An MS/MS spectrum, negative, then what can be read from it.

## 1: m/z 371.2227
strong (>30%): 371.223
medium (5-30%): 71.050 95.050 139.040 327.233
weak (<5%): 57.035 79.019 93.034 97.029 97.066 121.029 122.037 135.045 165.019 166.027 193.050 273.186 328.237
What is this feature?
Ion C23H31O4-, likely [M-H]- of C23H32O4; structure open. Class: Organooxygen compounds. Energy setting: 27.5.
Ranked candidates for C23H32O4 [M-H]-: CCC=CCC=CCC=CCCCCCC(=O)c1c(O)cc(O)c(C)c1O (in silico) (13%) | other (87%)
Assigned peaks: m/z 57.035 C3H5O- | m/z 71.050 C4H7O- | m/z 79.019 C5H3O- | m/z 93.034 C6H5O- | m/z 95.050 C6H7O- | m/z 97.029 C5H5O2- | m/z 97.066 C6H9O- | m/z 121.029 C7H5O2- | m/z 135.045 C8H7O2- | m/z 139.040 C7H7O3- | m/z 165.019 C8H5O4- | m/z 193.050 C10H9O4- | m/z 273.186 C18H25O2- | m/z 327.233 C22H31O2- | m/z 371.223 C23H31O4- precursor

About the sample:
Study organism: Syzygium hancei
Mass spectrometer: Q Exactive
Project: Reference metabolome of Syzygium hancei, several tissues, redundant spectra removed
